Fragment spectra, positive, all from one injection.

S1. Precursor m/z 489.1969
strong (>30%): 121.1015
medium (5-30%): 149.0963 97.0290 [C5H5O2+] 167.1069 93.0705 [C7H9+] 107.0860 [C8H11+]
weak (<5%): 123.1172 [C9H15+]
Annotation?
Ion formula C22H33O12+; adduct and structure open. It comes off at 322 s.

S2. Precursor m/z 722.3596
strong (>30%): 121.1015 149.0963 167.1069
medium (5-30%): 309.1336 [C16H21O6+] 123.1172 [C9H15+] 329.1595 [C16H25O7+] 315.1958 [C20H27O3+] 475.2337 107.0860 [C8H11+] 111.0445 [C6H7O2+] 147.0805 97.0291 [C5H5O2+]
weak (<5%): 139.1121 [C9H15O+] 81.0706 [C6H9+] 95.0861 [C7H11+] 93.0705 [C7H9+] 297.1855 [C20H25O2+] 327.1441 125.0600 263.1281 457.2226 311.1491 165.0911
Best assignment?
Ion C33H56NO16+, likely [M+NH4]+ of C33H52O16; structure open. This ion alone may not settle the call. It comes off at 324 s.

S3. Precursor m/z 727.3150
strong (>30%): 399.1630 [C17H28NaO9+] 565.2627 [C27H42NaO11+] 727.3149 [precursor]
medium (5-30%): 533.2362 [C26H38NaO10+] 367.1368 [C16H24NaO8+]
What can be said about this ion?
Ion C33H52NaO16+, likely [M+Na]+ of C33H52O16; structure open. It comes off at 324 s.

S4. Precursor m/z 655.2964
strong (>30%): 121.1015 149.0963
medium (5-30%): 167.1068 165.0912 107.0860 [C8H11+] 93.0704 [C7H9+] 123.1171 [C9H15+] 655.2969 [precursor] 309.1337 [C16H21O6+] 147.0807 163.0755 95.0861 [C7H11+] 311.1485 [C16H23O6+]
weak (<5%): 137.0964 [C9H13O+] 139.1116 [C9H15O+] 125.0600 [C7H9O2+] 109.1016 [C8H13+] 127.0393 [C6H7O3+] 105.0704 [C8H9+] 97.0290 [C5H5O2+] 119.0859 [C9H11+] 135.0804 181.0859 315.1954 131.0858
What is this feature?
Ion formula C32H47O14+; adduct and structure open. It comes off at 327 s.

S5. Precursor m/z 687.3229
strong (>30%): 121.1015 149.0963
medium (5-30%): 167.1068 123.1171 [C9H15+] 107.0860 [C8H11+] 93.0704 [C7H9+] 81.0706 [C6H9+]
weak (<5%): 139.1119 [C9H15O+] 95.0861 [C7H11+] 125.0600 315.1961
What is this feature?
Ion formula C33H51O15+; adduct and structure open. It comes off at 327 s.

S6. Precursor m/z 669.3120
strong (>30%): 121.1015 149.0963
medium (5-30%): 167.1068 107.0859 [C8H11+] 123.1171 [C9H15+] 93.0704 [C7H9+] 81.0706 [C6H9+] 125.0599 [C7H9O2+] 95.0861 [C7H11+]
weak (<5%): 139.1120 [C9H15O+] 311.1509 293.1380 131.0855 323.1489
Which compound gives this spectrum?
Ion formula C33H49O14+; adduct and structure open. It comes off at 329 s.

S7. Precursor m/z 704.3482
strong (>30%): 121.1015 149.0963 167.1068
medium (5-30%): 123.1171 [C9H15+] 163.0755 107.0860 [C8H11+] 181.0862 [C10H13O3+] 315.1952 [C20H27O3+]
weak (<5%): 311.1490 [C16H23O6+] 135.0806 93.0704 [C7H9+] 81.0706 [C6H9+] 95.0860 139.1116 165.0910 329.1594
What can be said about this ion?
Ion C33H54NO15+, likely [M+NH4]+ of C33H50O15; structure open. It comes off at 330 s.

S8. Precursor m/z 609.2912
strong (>30%): 181.0861 [C10H13O3+] 121.1015 149.0963 163.0755 127.0392 [C6H7O3+] 135.0807 107.0859 [C8H11+]
medium (5-30%): 83.0498 [C5H7O+] 123.1171 [C9H15+] 93.0704 [C7H9+] 117.0703 [C9H9+] 133.0650 [C9H9O+] 205.0863 [C12H13O3+] 167.1070 131.0857 [C10H11+] 307.1179 [C16H19O6+] 145.0648 [C10H9O+] 223.0965 [C12H15O4+] 609.2894 [precursor] 249.1484 [C15H21O3+] 325.1294 [C16H21O7+] 81.0704 [C6H9+] 147.0805 79.0549 [C6H7+] 491.2292 [C26H35O9+] 81.0342 [C5H5O+] 121.0650 [C8H9O+] 99.0445 [C5H7O2+]
What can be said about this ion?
Ion formula C31H45O12+; adduct and structure open. It comes off at 330 s.

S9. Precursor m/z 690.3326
strong (>30%): 121.1015 149.0962 165.0912 167.1068
medium (5-30%): 137.0962 [C9H13O+] 123.1172 [C9H15+] 109.1016 [C8H13+] 107.0860 [C8H11+] 311.1493 [C16H23O6+] 309.1338 [C16H21O6+] 93.0704 [C7H9+] 147.0806 327.1436 [C16H23O7+] 493.2437 [C26H37O9+] 97.0290 [C5H5O2+] 127.0394 [C6H7O3+] 125.0599 [C7H9O2+] 183.1017 [C10H15O3+]
weak (<5%): 81.0705 [C6H9+] 475.2327 163.0753 139.1120 119.0858 135.0807 283.1548 95.0858
Identity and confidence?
Ion C32H52NO15+, likely [M+NH4]+ of C32H48O15; structure open. Class: Organooxygen compounds. It comes off at 331 s.

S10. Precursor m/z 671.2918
strong (>30%): 121.1015 149.0963 181.0860 [C10H13O3+] 163.0754
medium (5-30%): 325.1281 [C16H21O7+] 167.1068 107.0859 [C8H11+] 199.0966 [C10H15O4+] 135.0806 311.1484 [C16H23O6+] 165.0912 123.1171 [C9H15+] 93.0704 [C7H9+] 127.0392 [C6H7O3+] 307.1171 [C16H19O6+] 147.0803 495.1299 219.1016 [C13H15O3+] 119.0859 [C9H11+] 117.0700 [C9H9+] 473.2162 [C26H33O8+] 293.1376 [C16H21O5+] 105.0701 [C8H9+] 343.1387 [C16H23O8+]
weak (<5%): 491.2287 [C26H35O9+] 137.0962 [C9H13O+] 329.1663 173.0446 [C7H9O5+]
Identity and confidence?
Ion formula C32H47O15+; adduct and structure open. It comes off at 333 s.

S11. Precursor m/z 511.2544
strong (>30%): 121.1015 149.0963
medium (5-30%): 167.1068 107.0860 [C8H11+] 123.1171 [C9H15+] 93.0705 [C7H9+] 97.0290 [C5H5O2+] 309.1335 [C16H21O6+] 81.0706 [C6H9+] 139.1119 [C9H15O+] 315.1957 [C20H27O3+] 165.0912
weak (<5%): 95.0861 [C7H11+] 147.0806 125.0600 [C7H9O2+] 119.0857 131.0857 125.0238
Which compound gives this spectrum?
Ion formula C26H39O10+; adduct and structure open. It comes off at 335 s.

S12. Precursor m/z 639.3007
strong (>30%): 121.1015 149.0963 639.2988 [precursor]
medium (5-30%): 107.0860 [C8H11+] 167.1068 93.0705 [C7H9+] 311.1479 [C16H23O6+] 293.1382 [C16H21O5+] 123.1171 [C9H15+] 81.0705 [C6H9+] 95.0861 [C7H11+] 369.1523 125.0601 [C7H9O2+] 139.1120 [C9H15O+] 127.0391 [C6H7O3+]
weak (<5%): 147.0806 122.1050 131.0857 69.0342 85.0289
Annotation?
Ion formula C32H47O13+; adduct and structure open. It comes off at 337 s.

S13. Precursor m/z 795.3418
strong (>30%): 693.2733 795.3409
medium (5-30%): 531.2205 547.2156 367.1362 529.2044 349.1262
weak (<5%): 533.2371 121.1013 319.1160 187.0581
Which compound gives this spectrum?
Unknown. It comes off at 338 s.

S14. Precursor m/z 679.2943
strong (>30%): 577.2257 679.2928 [precursor]
medium (5-30%): 403.1730 [C20H28NaO7+] 387.1778 [C20H28NaO6+] 223.0944 [C10H16NaO4+] 121.1015 149.0964 215.0530 [C7H12NaO6+] 545.1996 [C26H34NaO11+] 377.1212 [C17H22NaO8+] 213.0371 [C7H10NaO6+] 385.1623 [C20H26NaO6+] 167.1070
weak (<5%): 163.0756 347.1100 107.0860 197.0424
Best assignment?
Ion C32H48NaO14+, likely [M+Na]+ of C32H48O14; structure open. It comes off at 344 s.

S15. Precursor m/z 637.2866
strong (>30%): 637.2828 [precursor] 121.1015 149.0963
medium (5-30%): 147.0443 [C9H7O2+] 309.1318 167.1068 107.0859 [C8H11+] 93.0704 [C7H9+] 535.2154 [C27H35O11+] 471.1844 [C22H31O11+] 165.0912 147.0807 123.1172 [C9H15+] 619.2743 [C32H43O12+] 163.0754
weak (<5%): 293.1378 [C16H21O5+] 127.0393 [C6H7O3+] 291.1226 [C16H19O5+] 135.0806 109.1017 [C8H13+] 121.0652 [C8H9O+] 311.1488 [C16H23O6+] 97.0291 [C5H5O2+] 119.0857 [C9H11+] 131.0857 [C10H11+] 95.0861 [C7H11+] 351.1423 125.0602 [C7H9O2+]
What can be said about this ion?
Ion formula C32H45O13+; adduct and structure open. It comes off at 346 s.

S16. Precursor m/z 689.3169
strong (>30%): 163.0755 121.1015 149.0963 181.0861 [C10H13O3+] 135.0806 107.0860 [C8H11+]
medium (5-30%): 145.0650 [C10H9O+] 117.0702 [C9H9+] 127.0392 [C6H7O3+] 93.0704 [C7H9+] 165.0910 311.1476 [C16H23O6+] 133.0652 [C9H9O+] 79.0549 [C6H7+] 343.1544 [C20H23O5+] 147.0804 105.0705 [C8H9+] 81.0706 [C6H9+] 123.1171 [C9H15+] 125.0601 [C7H9O2+] 491.2311 119.0859 [C9H11+] 167.1066 293.1373 [C16H21O5+] 95.0860 [C7H11+] 91.0549 [C7H7+] 361.1662 [C20H25O6+] 131.0859 [C10H11+]
Annotation?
Ion formula C36H49O13+; adduct and structure open. It comes off at 348 s.

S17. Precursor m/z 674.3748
strong (>30%): 181.0861 [C10H13O3+] 121.1015 163.0755 149.0963 135.0806
medium (5-30%): 107.0860 [C8H11+] 226.1440 [C12H20NO3+] 311.1487 [C16H23O6+] 167.1068 165.0913 93.0705 [C7H9+] 265.1436 [C15H21O4+] 117.0703 [C9H9+] 329.1590 [C16H25O7+] 123.1173 [C9H15+] 133.0647 [C9H9O+] 79.0549 [C6H7+] 147.0805 127.0393 [C6H7O3+] 137.0960 [C9H13O+] 145.0651 [C10H9O+] 119.0858 [C9H11+] 95.0860 [C7H11+] 293.1382 [C16H21O5+] 122.1048 509.2369
weak (<5%): 123.0809 [C8H11O+] 81.0706 [C6H9+]
Which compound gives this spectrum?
Ion formula C33H56NO13+; adduct and structure open. It comes off at 348 s.

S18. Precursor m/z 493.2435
strong (>30%): 121.1015 149.0963
medium (5-30%): 107.0860 [C8H11+] 93.0704 [C7H9+] 165.0911 167.1069 297.1851 [C20H25O2+] 123.1170 [C9H15+] 269.1905 [C19H25O+] 81.0706 [C6H9+] 95.0861 [C7H11+] 315.1956 [C20H27O3+] 147.0804
weak (<5%): 121.0652 [C8H9O+] 287.2012 [C19H27O2+] 493.2450 [precursor] 131.0856 [C10H11+] 187.1479 [C14H19+] 215.1430 [C15H19O+] 139.1120 119.0860 327.1450 105.0704 125.0601 109.0652 241.1961 79.0550 187.1122
Identity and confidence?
Ion formula C26H37O9+; adduct and structure open. It comes off at 354 s.

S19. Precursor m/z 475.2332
strong (>30%): 165.0912 121.1015
medium (5-30%): 149.0963 475.2334 [precursor] 297.1852 [C20H25O2+] 269.1902 [C19H25O+] 205.1225 [C13H17O2+] 107.0860 [C8H11+] 447.2382 [C25H35O7+] 93.0704 [C7H9+] 215.1432 [C15H19O+] 187.1482 [C14H19+] 147.0806
weak (<5%): 241.1952 [C18H25+] 119.0858 [C9H11+] 309.1332 [C16H21O6+] 95.0861 81.0706 109.1016 173.1325 123.1172
Best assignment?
Best ion formula, uncertain: C26H35O8+. It comes off at 354 s.

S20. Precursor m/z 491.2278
strong (>30%): 121.1015 163.0755 93.0704 [C7H9+] 107.0860 [C8H11+] 149.0963 135.0807
medium (5-30%): 165.0912 127.0392 [C6H7O3+] 117.0702 [C9H9+] 181.0861 [C10H13O3+] 79.0549 [C6H7+] 69.0343 [C4H5O+] 119.0859 [C9H11+] 491.2289 [precursor] 145.0649 [C10H9O+] 307.1175 [C16H19O6+] 85.0290 [C4H5O2+] 123.1171 [C9H15+] 173.0447 [C7H9O5+] 133.0650 [C9H9O+] 325.1282 [C16H21O7+] 147.0805 105.0703 [C8H9+] 81.0341 [C5H5O+] 91.0548 [C7H7+] 95.0497 [C6H7O+] 97.0289 [C5H5O2+] 121.0651 [C8H9O+]
Which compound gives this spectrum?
Ion formula C26H35O9+; adduct and structure open. It comes off at 361 s.

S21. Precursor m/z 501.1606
strong (>30%): 181.0861 [C10H13O3+] 135.0807 153.0912 [C9H13O2+] 107.0860 [C8H11+] 163.0755
medium (5-30%): 117.0703 [C9H9+] 93.0705 [C7H9+] 119.0859 [C9H11+] 139.0756 [C8H11O2+] 79.0549 [C6H7+] 91.0548 [C7H7+] 109.1017 [C8H13+] 165.0914 97.0654 [C6H9O+] 105.0704 [C8H9+] 199.0967 [C10H15O4+] 121.0651 [C8H9O+] 95.0498 [C6H7O+] 85.0291 [C4H5O2+] 501.1618 [precursor] 137.0600 [C8H9O2+] 97.0289 [C5H5O2+] 81.0706 [C6H9+] 267.0503 [C12H11O7+] 179.0342 [C9H7O4+]
weak (<5%): 93.0342 [C6H5O+] 285.0609 [C12H13O8+] 95.0861 [C7H11+]
Identity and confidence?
Ion formula C22H29O13+; adduct and structure open. It comes off at 362 s.

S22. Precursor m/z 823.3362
strong (>30%): 721.2681 823.3359 [precursor] 531.2206 547.2154 367.1367 [C16H24NaO8+]
medium (5-30%): 529.2047 163.0757 121.1014 377.1205 [C17H22NaO8+] 201.0373 [C6H10NaO6+] 135.0806 561.2304 [C27H38NaO11+] 689.2443 [C32H42NaO15+] 149.0965
weak (<5%): 181.0863 [C10H13O3+] 215.0524 [C7H12NaO6+] 107.0859 371.1847 93.0702
Which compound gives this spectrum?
Ion C38H56NaO18+, likely [M+Na]+ of C38H56O18; structure open. Class: Prenol lipids. It comes off at 363 s.

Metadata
Organism or sample type: Penstemon hirsutus
Mass spectrometer: Orbitrap Fusion
Setting: botanical garden, adult live plants
Material: leaf
Study: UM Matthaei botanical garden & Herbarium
